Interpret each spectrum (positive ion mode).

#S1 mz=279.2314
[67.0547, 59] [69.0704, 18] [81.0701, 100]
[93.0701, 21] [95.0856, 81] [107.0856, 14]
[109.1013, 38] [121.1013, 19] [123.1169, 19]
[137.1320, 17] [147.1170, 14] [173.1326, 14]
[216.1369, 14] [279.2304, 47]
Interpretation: Composition C18H31O2+; not identified further. Retention 3.9 min.
Assigned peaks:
m/z 279.2304 C18H31O2+ precursor
m/z 147.1170 C11H15+
m/z 137.1320 C10H17+
m/z 123.1169 C9H15+
m/z 109.1013 C8H13+
m/z 107.0856 C8H11+
m/z 95.0856 C7H11+
m/z 93.0701 C7H9+
m/z 81.0701 C6H9+
m/z 69.0704 C5H9+
m/z 67.0547 C5H7+

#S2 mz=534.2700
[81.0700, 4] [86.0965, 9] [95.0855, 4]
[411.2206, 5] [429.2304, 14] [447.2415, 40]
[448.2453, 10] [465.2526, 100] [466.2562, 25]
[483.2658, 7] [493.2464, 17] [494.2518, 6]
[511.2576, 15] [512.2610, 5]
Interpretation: Not annotated. Retention 4.1 min.

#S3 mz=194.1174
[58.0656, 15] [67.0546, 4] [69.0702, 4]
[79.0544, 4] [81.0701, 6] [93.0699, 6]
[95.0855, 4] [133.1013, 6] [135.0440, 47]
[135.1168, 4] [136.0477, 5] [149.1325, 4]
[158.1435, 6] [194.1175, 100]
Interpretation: Composition C11H16NO2+; not identified further. Retention 2.7 min.
Possible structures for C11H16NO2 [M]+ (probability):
(4-carboxyphenyl)methyl-trimethylazanium, C[N+](C)(C)Cc1ccc(C(=O)O)cc1 (0.30)
something else (0.70)
Assigned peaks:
m/z 194.1175 C11H16NO2+ precursor
m/z 135.1168 C10H15+ (CHNO2 lost)
m/z 135.0440 C8H7O2+ (C3H9N lost)
m/z 133.1013 C10H13+ (CH3NO2 lost)
m/z 95.0855 C7H11+ (C4H5NO2 lost)
m/z 93.0699 C7H9+
m/z 81.0701 C6H9+
m/z 79.0544 C6H7+
m/z 69.0702 C5H9+
m/z 67.0546 C5H7+
m/z 58.0656 C3H8N+

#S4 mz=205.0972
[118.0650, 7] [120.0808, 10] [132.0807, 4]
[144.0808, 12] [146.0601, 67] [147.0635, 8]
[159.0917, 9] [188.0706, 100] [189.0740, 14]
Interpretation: Level 2: Tryptophan | C11H12N2O2 | [M+H]+ | NC(Cc1c[nH]c2ccccc12)C(=O)O The isomer O=C(O)CNCc1c[nH]c2ccccc12 fits about as well. Retention 1.2 min.
Assigned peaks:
m/z 188.0706 C11H10NO2+ (NH3 lost)
m/z 159.0917 C10H11N2+ (CH2O2 lost)
m/z 146.0601 C9H8NO+ (C2H5NO lost)
m/z 144.0808 C10H10N+ (CH3NO2 lost)
m/z 132.0807 C9H10N+ (C2H3NO2 lost)
m/z 118.0650 C8H8N+ (C3H5NO2 lost)

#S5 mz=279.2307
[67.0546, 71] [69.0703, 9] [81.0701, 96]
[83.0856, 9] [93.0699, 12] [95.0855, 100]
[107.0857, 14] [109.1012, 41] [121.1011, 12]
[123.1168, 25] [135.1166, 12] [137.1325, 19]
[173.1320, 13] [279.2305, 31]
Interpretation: Composition C18H31O2+; not identified further. Retention 4.3 min.
Assigned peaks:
m/z 279.2305 C18H31O2+ precursor
m/z 137.1325 C10H17+
m/z 135.1166 C10H15+
m/z 123.1168 C9H15+
m/z 109.1012 C8H13+
m/z 107.0857 C8H11+
m/z 95.0855 C7H11+
m/z 93.0699 C7H9+
m/z 83.0856 C6H11+
m/z 81.0701 C6H9+
m/z 69.0703 C5H9+
m/z 67.0546 C5H7+

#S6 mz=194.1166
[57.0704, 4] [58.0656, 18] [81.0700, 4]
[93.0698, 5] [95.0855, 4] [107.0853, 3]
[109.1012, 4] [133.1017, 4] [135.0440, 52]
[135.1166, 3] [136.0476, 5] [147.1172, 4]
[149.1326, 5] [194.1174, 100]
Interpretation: Composition C11H16NO2+; not identified further. Retention 4.2 min.
Possible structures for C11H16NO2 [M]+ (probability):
(4-carboxyphenyl)methyl-trimethylazanium, C[N+](C)(C)Cc1ccc(C(=O)O)cc1 (0.30)
something else (0.70)
Assigned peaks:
m/z 194.1174 C11H16NO2+ precursor
m/z 135.1166 C10H15+ (CHNO2 lost)
m/z 135.0440 C8H7O2+ (C3H9N lost)
m/z 133.1017 C10H13+ (CH3NO2 lost)
m/z 109.1012 C8H13+ (C3H3NO2 lost)
m/z 107.0853 C8H11+ (C3H5NO2 lost)
m/z 95.0855 C7H11+ (C4H5NO2 lost)
m/z 93.0698 C7H9+
m/z 81.0700 C6H9+
m/z 58.0656 C3H8N+
m/z 57.0704 C4H9+

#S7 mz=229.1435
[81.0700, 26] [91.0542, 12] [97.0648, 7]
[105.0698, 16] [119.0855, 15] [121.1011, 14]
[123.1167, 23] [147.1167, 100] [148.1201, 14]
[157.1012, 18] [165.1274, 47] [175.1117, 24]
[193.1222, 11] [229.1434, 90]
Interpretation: Composition C12H21O4+; not identified further. Retention 2.8 min.
Assigned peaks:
m/z 229.1434 C12H21O4+ precursor
m/z 193.1222 C12H17O2+ (2 H2O lost)
m/z 175.1117 C12H15O+ (3 H2O lost)
m/z 165.1274 C11H17O+ (CH2O2 + H2O lost)
m/z 157.1012 C12H13+ (H8O4 lost)
m/z 147.1167 C11H15+ (CH6O4 lost)
m/z 123.1167 C9H15+
m/z 119.0855 C9H11+
m/z 105.0698 C8H9+
m/z 97.0648 C6H9O+
m/z 91.0542 C7H7+
m/z 81.0700 C6H9+

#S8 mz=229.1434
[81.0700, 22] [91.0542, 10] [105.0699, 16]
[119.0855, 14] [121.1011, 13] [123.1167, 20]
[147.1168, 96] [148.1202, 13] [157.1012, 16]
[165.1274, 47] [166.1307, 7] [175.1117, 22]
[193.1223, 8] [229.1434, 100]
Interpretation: Composition C12H21O4+; not identified further. Retention 3.5 min.
Assigned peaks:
m/z 229.1434 C12H21O4+ precursor
m/z 193.1223 C12H17O2+ (2 H2O lost)
m/z 175.1117 C12H15O+ (3 H2O lost)
m/z 165.1274 C11H17O+ (CH2O2 + H2O lost)
m/z 157.1012 C12H13+ (H8O4 lost)
m/z 147.1168 C11H15+ (CH6O4 lost)
m/z 123.1167 C9H15+
m/z 119.0855 C9H11+
m/z 105.0699 C8H9+
m/z 91.0542 C7H7+
m/z 81.0700 C6H9+

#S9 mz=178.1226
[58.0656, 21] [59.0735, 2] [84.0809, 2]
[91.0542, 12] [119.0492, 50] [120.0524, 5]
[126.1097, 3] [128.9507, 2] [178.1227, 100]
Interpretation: Composition C11H16NO+; not identified further. Retention 1.9 min.
Possible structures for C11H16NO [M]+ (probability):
(3-formylphenyl)methyl-trimethylazanium, C[N+](C)(C)Cc1cccc(C=O)c1 (0.34)
(2-formylphenyl)methyl-trimethylazanium, C[N+](C)(C)Cc1ccccc1C=O (0.27)
trimethyl(phenacyl)azanium, C[N+](C)(C)CC(=O)c1ccccc1 (0.16)
(4-formylphenyl)methyl-trimethylazanium, C[N+](C)(C)Cc1ccc(C=O)cc1 (0.04)
something else (0.19)
Assigned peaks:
m/z 178.1227 C11H16NO+ precursor
m/z 119.0492 C8H7O+ (C3H9N lost)
m/z 91.0542 C7H7+ (C4H9NO lost)
m/z 84.0809 C5H10N+ (C6H6O lost)
m/z 58.0656 C3H8N+

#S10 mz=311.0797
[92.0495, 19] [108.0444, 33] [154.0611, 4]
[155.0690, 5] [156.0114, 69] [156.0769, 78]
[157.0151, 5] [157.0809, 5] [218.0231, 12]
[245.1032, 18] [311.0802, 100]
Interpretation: Putatively Sulfadimethoxine (C12H14N4O4S, [M+H]+): COc1cc(NS(=O)(=O)c2ccc(N)cc2)nc(OC)n1 Could also be Sulfadoxine (COc1ncnc(NS(=O)(=O)c2ccc(N)cc2)c1OC). Retention 3.1 min.
Assigned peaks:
m/z 311.0802 C12H15N4O4S+ precursor
m/z 245.1032 C12H13N4O2+ (H2O2S lost)
m/z 218.0231 C6H8N3O4S+ (C6H7N lost)
m/z 156.0769 C6H10N3O2+
m/z 156.0114 C6H6NO2S+
m/z 154.0611 C6H8N3O2+
m/z 108.0444 C6H6NO+
m/z 92.0495 C6H6N+

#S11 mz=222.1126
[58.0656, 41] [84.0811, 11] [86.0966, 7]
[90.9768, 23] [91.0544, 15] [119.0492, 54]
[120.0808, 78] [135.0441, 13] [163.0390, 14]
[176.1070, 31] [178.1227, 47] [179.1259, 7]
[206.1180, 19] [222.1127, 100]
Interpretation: Composition C12H16NO3+; not identified further. Retention 0.8 min.
Assigned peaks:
m/z 222.1127 C12H16NO3+ precursor
m/z 178.1227 C11H16NO+ (CO2 lost)
m/z 176.1070 C11H14NO+ (CH2O2 lost)
m/z 163.0390 C9H7O3+ (C3H9N lost)
m/z 135.0441 C8H7O2+ (C4H9NO lost)
m/z 120.0808 C8H10N+
m/z 119.0492 C8H7O+
m/z 91.0544 C7H7+
m/z 86.0966 C5H12N+
m/z 84.0811 C5H10N+
m/z 58.0656 C3H8N+

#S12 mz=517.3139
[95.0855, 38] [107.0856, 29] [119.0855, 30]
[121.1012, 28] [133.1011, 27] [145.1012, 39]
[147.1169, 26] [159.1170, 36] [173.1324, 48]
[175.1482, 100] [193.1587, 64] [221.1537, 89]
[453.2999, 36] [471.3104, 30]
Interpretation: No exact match. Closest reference: ilexgeninA, CC1CCC2(C(=O)O)CCC3(C)C(=CCC4C5(C)CCC(O)C(C)(C(=O)O)C5CCC43C)C2C1(C)O ([M+H]+ 503.3367), shifted by +13.9793 (+O -H2). Formula C30H44O7, [M+H]+. Reads as CH2 oxidized to a carbonyl. The formula is firmer than the structure. Retention 3.9 min.
Assigned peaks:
m/z 453.2999 C29H41O4+ (CH2O2 + H2O lost)
m/z 221.1537 C14H21O2+
m/z 193.1587 C13H21O+
m/z 175.1482 C13H19+
m/z 173.1324 C13H17+
m/z 159.1170 C12H15+
m/z 147.1169 C11H15+
m/z 145.1012 C11H13+
m/z 133.1011 C10H13+
m/z 119.0855 C9H11+
m/z 107.0856 C8H11+
m/z 95.0855 C7H11+

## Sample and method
Species: Mus musculus
Instrument: Q Exactive
Preparation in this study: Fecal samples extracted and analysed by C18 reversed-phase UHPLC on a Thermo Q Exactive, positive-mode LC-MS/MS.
Material: feces
Time: before sleep disruption
Medium: regular chow diet
Strain: C57BL/6N
Treatment: sleep disruption
Method: C18 RP UHPLC, Q Exactive, positive mode
Latitude and longitude as deposited: 42.06 N, 87.67 W
Project: ONR MouseStudy
MassIVE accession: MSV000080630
